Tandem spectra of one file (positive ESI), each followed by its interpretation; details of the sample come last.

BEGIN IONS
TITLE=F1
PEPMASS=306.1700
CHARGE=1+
81.0701 14 C6H9+
93.0700 17 C7H9+
95.0857 18 C7H11+
99.0441 13 C5H7O2+
107.0856 14 C8H11+
109.0648 13 C7H9O+
119.0856 14 C9H11+
123.0805 20
125.0600 13 C7H9O2+
133.1013 15
134.0964 100 C9H12N+
137.0962 16 C9H13O+
151.1120 13 C10H15O+
161.0961 14 C11H13O+
162.0914 23 C10H12NO+
165.0911 41 C10H13O2+
179.1070 18 C11H15O2+
183.1017 70 C10H15O3+
260.1643 83 C16H22NO2+
278.1749 49 C16H24NO3+
288.1595 66 C17H22NO3+
306.1703 96 precursor
END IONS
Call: Ion formula C17H24NO4+; adduct and structure open. tR 3.9 min.

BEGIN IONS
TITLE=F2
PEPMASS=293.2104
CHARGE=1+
71.0495 56 C4H7O+
81.0701 62 C6H9+
93.0700 68 C7H9+
95.0856 82 C7H11+
99.0441 100 C5H7O2+
105.0700 60 C8H9+
107.0856 97 C8H11+
109.1013 49 C8H13+
119.0856 76 C9H11+
121.1012 48
123.0805 74
125.0962 52
127.1118 85 C8H15O+
131.0856 48 C10H11+
133.1012 60
145.1012 47 C11H13+
147.1170 78 C11H15+
149.0963 74 C10H13O+
155.1068 52 C9H15O2+
159.1169 62 C12H15+
275.1999 79 C18H27O2+
293.2101 53 precursor
END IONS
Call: Ion formula C18H29O3+; adduct and structure open. Likely class: Fatty Acyls. tR 3.9 min.

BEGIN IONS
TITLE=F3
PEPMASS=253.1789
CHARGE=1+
69.0703 55 C5H9+
71.0495 39 C4H7O+
71.0859 46 C5H11+
81.0701 84 C6H9+
83.0856 38 C6H11+
93.0700 82 C7H9+
95.0856 100 C7H11+
99.0806 44 C6H11O+
105.0700 36 C8H9+
107.0857 91 C8H11+
109.0650 36 C7H9O+
109.1012 69 C8H13+
119.0854 57 C9H11+
121.1013 52
133.1014 64
135.0807 61 C9H11O+
137.0960 37 C9H13O+
147.1172 42 C11H15+
175.1482 37 C13H19+
217.1593 48 C15H21O+
235.1692 62 C15H23O2+
253.1770 41
END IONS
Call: Ion formula C15H25O3+; adduct and structure open. tR 3.9 min.

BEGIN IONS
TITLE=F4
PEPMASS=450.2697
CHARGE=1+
55.0547 5 C4H7+
67.0546 4 C5H7+
83.0857 8 C6H11+
97.1012 33 C7H13+
107.0855 9 C8H11+
125.0961 56
135.0804 6 C9H11O+
153.0910 6 C9H13O2+
171.1016 14 C9H15O3+
189.1122 64 C9H17O4+
227.1280 79 C12H19O4+
245.1383 100 C12H21O5+
397.2223 12 C21H33O7+
415.2328 29 C21H35O8+
END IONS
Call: Tentative composition C21H40NO9+. tR 3.9 min.

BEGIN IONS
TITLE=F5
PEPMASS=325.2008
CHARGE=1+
71.0495 32 C4H7O+
81.0702 40 C6H9+
93.0699 39 C7H9+
95.0855 45 C7H11+
99.0442 100 C5H7O2+
99.0806 29 C6H11O+
107.0857 44 C8H11+
109.0650 28 C7H9O+
109.1013 37 C8H13+
111.0807 27 C7H11O+
119.0857 27 C9H11+
121.1012 30
123.0805 37
125.0962 42
135.0804 29 C9H11O+
137.0962 30 C9H13O+
149.0963 28 C10H13O+
209.1176 32 C12H17O3+
267.1588 32 C15H23O4+
289.1794 59 C18H25O3+
307.1896 39 C18H27O4+
325.1995 32 precursor
END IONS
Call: Ion formula C18H29O5+; adduct and structure open. tR 3.9 min.

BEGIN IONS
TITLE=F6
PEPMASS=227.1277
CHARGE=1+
55.0548 13 C4H7+
67.0547 17 C5H7+
69.0703 7 C5H9+
71.0495 6 C4H7O+
79.0545 8 C6H7+
81.0701 10 C6H9+
83.0858 12 C6H11+
93.0700 8 C7H9+
95.0856 6 C7H11+
97.1013 37 C7H13+
99.0442 6 C5H7O2+
107.0856 16 C8H11+
109.1013 21 C8H13+
123.0806 10
125.0962 52
127.1118 6 C8H15O+
135.0805 8 C9H11O+
151.1119 9 C10H15O+
171.1017 8 C9H15O3+
189.1123 29 C9H17O4+
209.1539 9
227.1280 100 precursor
END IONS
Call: Ion formula C12H19O4+; adduct and structure open. May be an in-source fragment. tR 3.9 min.

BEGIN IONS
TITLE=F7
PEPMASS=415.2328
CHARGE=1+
55.0548 18 C4H7+
67.0546 9 C5H7+
69.0339 7 C4H5O+
79.0545 7 C6H7+
81.0701 7 C6H9+
83.0857 24 C6H11+
93.0700 5 C7H9+
97.1013 86 C7H13+
107.0856 21 C8H11+
125.0962 100
135.0804 8 C9H11O+
143.1068 6 C8H15O2+
153.0911 8 C9H13O2+
171.1017 12 C9H15O3+
189.1122 64 C9H17O4+
227.1280 40 C12H19O4+
397.2222 8 C21H33O7+
415.2327 34 precursor
END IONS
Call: Ion formula C21H35O8+; adduct and structure open. tR 3.9 min.

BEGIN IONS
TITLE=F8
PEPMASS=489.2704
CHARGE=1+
67.0546 9 C5H7+
81.0701 12 C6H9+
83.0858 10 C6H11+
93.0699 14 C7H9+
95.0856 10 C7H11+
97.1013 31 C7H13+
107.0857 20 C8H11+
119.0854 10 C9H11+
121.1013 25
125.0963 53
135.1169 13 C10H15+
139.1117 14 C9H15O+
145.1014 14 C11H13+
163.1119 31 C11H15O+
181.1224 15 C11H17O2+
189.1122 50 C9H17O4+
227.1281 91 C12H19O4+
245.1384 100 C12H21O5+
265.1432 13 C15H21O4+
283.1535 9 C15H23O5+
301.1641 20 C15H25O6+
471.2587 26 C24H39O9+
END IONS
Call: Ion formula C24H41O10+; adduct and structure open. tR 3.9 min.

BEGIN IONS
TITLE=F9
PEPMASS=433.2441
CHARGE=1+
55.0547 10 C4H7+
57.0340 4 C3H5O+
67.0546 8 C5H7+
69.0339 4 C4H5O+
79.0544 4 C6H7+
81.0701 5 C6H9+
83.0857 15 C6H11+
97.1012 58 C7H13+
107.0855 16 C8H11+
125.0961 87
135.0805 9 C9H11O+
143.1068 6 C8H15O2+
153.0911 8 C9H13O2+
171.1016 19 C9H15O3+
189.1122 87 C9H17O4+
227.1280 96 C12H19O4+
245.1384 100 C12H21O5+
246.1414 4
397.2224 15 C21H33O7+
415.2329 28 C21H35O8+
END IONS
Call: Tentative composition C21H37O9+. tR 3.9 min.

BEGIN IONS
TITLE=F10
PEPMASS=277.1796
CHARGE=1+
81.0701 15 C6H9+
93.0700 15 C7H9+
95.0856 16 C7H11+
97.0649 12 C6H9O+
97.1013 15 C7H13+
107.0856 16 C8H11+
109.0649 26 C7H9O+
109.1012 9 C8H13+
111.0805 9 C7H11O+
121.1012 35
123.0805 48
125.0961 18
135.1168 12 C10H15+
139.1118 11 C9H15O+
149.1326 14 C11H17+
173.1327 10 C13H17+
213.1639 24 C16H21+
231.1745 57 C16H23O+
236.0988 27
245.0698 16
263.0803 9
277.1798 100 precursor
END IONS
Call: Ion formula C17H25O3+; adduct and structure open. tR 4.0 min.

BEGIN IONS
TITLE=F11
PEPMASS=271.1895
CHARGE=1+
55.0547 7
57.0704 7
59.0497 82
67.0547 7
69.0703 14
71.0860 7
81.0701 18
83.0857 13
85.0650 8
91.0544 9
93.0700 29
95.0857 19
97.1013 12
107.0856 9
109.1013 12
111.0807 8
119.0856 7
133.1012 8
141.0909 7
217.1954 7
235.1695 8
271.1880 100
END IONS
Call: No confident match or formula. tR 4.0 min.

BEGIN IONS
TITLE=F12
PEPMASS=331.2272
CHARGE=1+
59.0497 7 C3H7O+
60.0449 10
81.0701 27 C6H9+
85.0650 8 C5H9O+
93.0700 12 C7H9+
95.0856 17 C7H11+
99.0443 7 C5H7O2+
107.0856 12 C8H11+
109.1014 7 C8H13+
119.0856 8 C9H11+
121.1013 11
133.1013 7
145.1013 7 C11H13+
147.1169 8 C11H15+
157.1014 7 C12H13+
159.1169 12 C12H15+
175.1118 9 C12H15O+
203.1067 82 C13H15O2+
271.2056 8 C19H27O+
295.2026 7
313.2155 18 C21H29O2+
331.2272 100 precursor
END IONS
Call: Ion formula C21H31O3+; adduct and structure open. May be an in-source fragment. tR 4.0 min.

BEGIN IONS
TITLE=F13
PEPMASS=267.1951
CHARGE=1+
59.0497 62 C3H7O+
81.0701 68 C6H9+
93.0700 60 C7H9+
95.0857 80 C7H11+
99.0441 71 C5H7O2+
105.0700 40 C8H9+
107.0856 70 C8H11+
109.0647 58 C7H9O+
109.1012 48 C8H13+
119.0856 48 C9H11+
121.1012 65
123.0805 74
145.1010 44 C11H13+
147.1168 42 C11H15+
149.0963 42 C10H13O+
181.1224 46 C11H17O2+
189.1278 42 C13H17O+
209.1175 83 C12H17O3+
231.1384 57
249.1483 78
249.1849 100 C16H25O2+
267.1953 45 precursor
END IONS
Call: Ion formula C16H27O3+; adduct and structure open. tR 4.0 min.

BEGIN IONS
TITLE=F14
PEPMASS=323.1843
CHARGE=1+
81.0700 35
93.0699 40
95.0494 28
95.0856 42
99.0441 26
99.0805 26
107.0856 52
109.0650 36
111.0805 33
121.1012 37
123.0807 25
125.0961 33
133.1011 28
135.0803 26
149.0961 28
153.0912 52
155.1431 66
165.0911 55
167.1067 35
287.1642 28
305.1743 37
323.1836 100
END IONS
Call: No confident match or formula. tR 4.0 min.

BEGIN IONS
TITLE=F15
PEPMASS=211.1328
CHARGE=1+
55.0548 23 C4H7+
67.0546 21 C5H7+
79.0545 20 C6H7+
81.0337 100 C5H5O+
81.0701 31 C6H9+
83.0493 38 C5H7O+
83.0857 51 C6H11+
85.0649 23 C5H9O+
91.0543 25 C7H7+
93.0700 22 C7H9+
95.0492 42 C6H7O+
95.0856 17 C7H11+
99.0441 33 C5H7O2+
105.0700 25 C8H9+
111.0805 19 C7H11O+
119.0856 28 C9H11+
133.1013 34
147.1170 29 C11H15+
157.1013 30 C12H13+
175.1119 36 C12H15O+
193.1224 71 C12H17O2+
211.1326 32 precursor
END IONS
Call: Ion formula C12H19O3+; adduct and structure open. tR 4.0 min.

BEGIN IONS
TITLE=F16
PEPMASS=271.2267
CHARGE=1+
55.0548 35 C4H7+
57.0704 30 C4H9+
67.0546 25 C5H7+
69.0702 100 C5H9+
81.0701 66 C6H9+
83.0857 76 C6H11+
93.0700 28 C7H9+
95.0856 70 C7H11+
97.1013 88 C7H13+
107.0856 27 C8H11+
109.1013 47 C8H13+
111.1170 47 C8H15+
119.0856 31 C9H11+
121.1012 32
123.1168 27 C9H15+
133.1013 48
135.1168 31 C10H15+
147.1168 40 C11H15+
151.1118 22
161.1327 33
217.1954 86 C16H25+
235.2057 49 C16H27O+
END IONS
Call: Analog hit: 16-hydroxypalmitic acid | O=C(O)CCCCCCCCCCCCCCCO | [M+H]+ | delta -2.0157 | -H2. Formula C16H30O3, [M+H]+. Likely change: two fewer hydrogens (one more ring or double bond). The formula is firmer than the structure. tR 4.0 min.

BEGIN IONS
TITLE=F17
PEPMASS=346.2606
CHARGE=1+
67.0546 18 C5H7+
71.0859 15 C5H11+
81.0338 19 C5H5O+
81.0702 22 C6H9+
83.0857 26 C6H11+
93.0701 17 C7H9+
95.0492 17 C6H7O+
95.0855 17 C7H11+
97.1013 20 C7H13+
99.0806 19 C6H11O+
107.0856 18 C8H11+
109.1013 24 C8H13+
125.0962 26
139.1118 19 C9H15O+
157.1224 24 C9H17O2+
163.1119 25 C11H15O+
189.1121 16 C9H17O4+
193.1224 45
211.1330 85
275.2006 19 C18H27O2+
293.2107 100 C18H29O3+
311.2212 23 C18H31O4+
END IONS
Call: C18H36NO5+; most likely C18H32O5 as [M+NH4]+. No structure assigned. tR 4.0 min.

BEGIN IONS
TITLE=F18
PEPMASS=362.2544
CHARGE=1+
59.0497 37 C3H7O+
67.0546 37 C5H7+
69.0339 37 C4H5O+
71.0860 41 C5H11+
81.0701 68 C6H9+
83.0858 40 C6H11+
93.0700 57 C7H9+
95.0857 69 C7H11+
97.1011 39 C7H13+
99.0442 41 C5H7O2+
99.0805 53 C6H11O+
107.0856 63 C8H11+
109.0649 37 C7H9O+
109.1014 61 C8H13+
121.1014 49
125.0963 85
133.1014 49
147.1171 42 C11H15+
155.1066 47 C9H15O2+
193.1227 70 C12H17O2+
209.1177 36
291.1955 100 C18H27O3+
END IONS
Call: C18H36NO6+; most likely C18H32O6 as [M+NH4]+. No structure assigned. tR 4.0 min.

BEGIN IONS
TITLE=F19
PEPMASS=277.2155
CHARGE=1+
67.0547 31 C5H7+
69.0702 21 C5H9+
79.0546 30 C6H7+
81.0701 52 C6H9+
83.0857 28 C6H11+
91.0542 21 C7H7+
93.0701 75 C7H9+
95.0856 58 C7H11+
99.0443 23 C5H7O2+
105.0701 29 C8H9+
107.0856 65 C8H11+
109.0651 22 C7H9O+
109.1013 40 C8H13+
119.0856 36 C9H11+
121.1013 54
133.1012 45
135.0803 21 C9H11O+
135.1168 57 C10H15+
147.1170 29 C11H15+
149.1328 38 C11H17+
236.0990 25
277.2160 100 precursor
END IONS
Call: Ion formula C18H29O2+; adduct and structure open. tR 4.0 min.

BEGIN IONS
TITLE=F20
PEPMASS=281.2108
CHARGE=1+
67.0547 31 C5H7+
71.0859 34 C5H11+
81.0701 83 C6H9+
93.0699 64 C7H9+
95.0856 100 C7H11+
99.0441 49
99.0807 38 C6H11O+
107.0856 59 C8H11+
109.0648 40 C7H9O+
109.1012 69 C8H13+
111.0806 35 C7H11O+
119.0856 37 C9H11+
121.1014 62
123.0806 63
125.0961 52
133.1012 36
135.1170 54 C10H15+
137.0963 35 C9H13O+
159.1168 49
263.1644 34
263.2005 53 C17H27O2+
281.2110 42 precursor
END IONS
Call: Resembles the [M+H-H2O]+ spectrum of FA 18:3;O2 (m/z 293.2111); the precursor differs by -C. That gives C17H29O3+. Treat the relationship as a lead only. tR 4.1 min.

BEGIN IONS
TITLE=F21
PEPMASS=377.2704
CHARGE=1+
71.0495 32 C4H7O+
81.0700 41 C6H9+
85.0649 39 C5H9O+
93.0700 42 C7H9+
95.0856 53 C7H11+
99.0442 42 C5H7O2+
107.0856 62 C8H11+
109.0649 36 C7H9O+
109.1013 49 C8H13+
119.0856 38 C9H11+
121.1012 34
123.0805 47
125.0961 100
127.1118 50 C8H15O+
133.1013 36
135.0804 28 C9H11O+
147.1170 35 C11H15+
149.0962 41 C10H13O+
151.1119 31 C10H15O+
153.0909 28 C9H13O2+
155.1067 54 C9H15O2+
189.1274 33 C13H17O+
END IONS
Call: Tentative composition C23H37O4+. Another ion of the same compound would help confirm this. tR 4.1 min.

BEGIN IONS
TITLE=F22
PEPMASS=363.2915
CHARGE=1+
71.0495 38 C4H7O+
81.0701 55 C6H9+
93.0700 77 C7H9+
95.0856 88 C7H11+
99.0441 100 C5H7O2+
107.0856 65 C8H11+
109.0649 33 C7H9O+
109.1012 78 C8H13+
119.0856 41 C9H11+
121.1012 52
125.0961 41
127.1118 33 C8H15O+
133.1012 63
135.1167 56 C10H15+
141.0912 52 C8H13O2+
147.1170 50 C11H15+
149.1326 57 C11H17+
151.1119 34 C10H15O+
153.0913 35 C9H13O2+
159.1170 38 C12H15+
161.1325 33 C12H17+
217.1956 32 C16H25+
END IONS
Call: Tentative composition C23H39O3+. tR 4.1 min.

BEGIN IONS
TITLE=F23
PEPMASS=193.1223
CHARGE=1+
56.9653 25
81.0337 59 C5H5O+
81.0700 21 C6H9+
91.0542 20 C7H7+
93.0700 32 C7H9+
95.0491 31 C6H7O+
105.0700 40 C8H9+
107.0856 36 C8H11+
119.0492 100 C8H7O+
119.0856 39 C9H11+
133.0648 28 C9H9O+
133.1012 63
134.0596 22
135.0804 34 C9H11O+
135.1168 58 C10H15+
147.1168 37 C11H15+
150.0621 49
161.0598 24
175.1116 24 C12H15O+
175.1481 34
176.1070 30
193.1223 50 precursor
END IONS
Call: Ion formula C12H17O2+; adduct and structure open. tR 4.1 min.

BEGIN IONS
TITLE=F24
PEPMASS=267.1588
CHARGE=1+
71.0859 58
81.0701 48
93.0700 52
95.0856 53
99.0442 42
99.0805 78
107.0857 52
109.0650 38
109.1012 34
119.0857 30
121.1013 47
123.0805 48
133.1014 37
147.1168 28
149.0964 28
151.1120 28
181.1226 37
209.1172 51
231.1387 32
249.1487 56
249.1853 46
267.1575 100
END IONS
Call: No confident match or formula. tR 4.1 min.

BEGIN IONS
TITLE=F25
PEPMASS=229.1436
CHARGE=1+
55.0547 20 C4H7+
67.0547 32 C5H7+
81.0337 61 C5H5O+
81.0701 40 C6H9+
83.0857 50 C6H11+
95.0492 39 C6H7O+
95.0856 51 C7H11+
97.1013 20 C7H13+
99.0441 43 C5H7O2+
105.0701 22 C8H9+
107.0492 72 C7H7O+
109.1013 66 C8H13+
111.0806 22 C7H11O+
119.0856 26 C9H11+
147.1169 20 C11H15+
157.1015 19 C12H13+
175.1117 31 C12H15O+
177.0566 36
186.0619 44
193.1225 100 C12H17O2+
211.1327 88 C12H19O3+
212.0656 32
END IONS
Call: Ion formula C12H21O4+; adduct and structure open. tR 4.1 min.

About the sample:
Organism: Homo sapiens
Acquired on: Q Exactive
Preparation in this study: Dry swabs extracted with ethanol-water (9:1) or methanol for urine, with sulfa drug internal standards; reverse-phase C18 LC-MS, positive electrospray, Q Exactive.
Sample metadata: method: C18 positive ESI, Q Exactive; material: vagina; clinical group: healthy; extract: ethanol-water (9:1)
Data set: Amerindians UrbanizationGradient
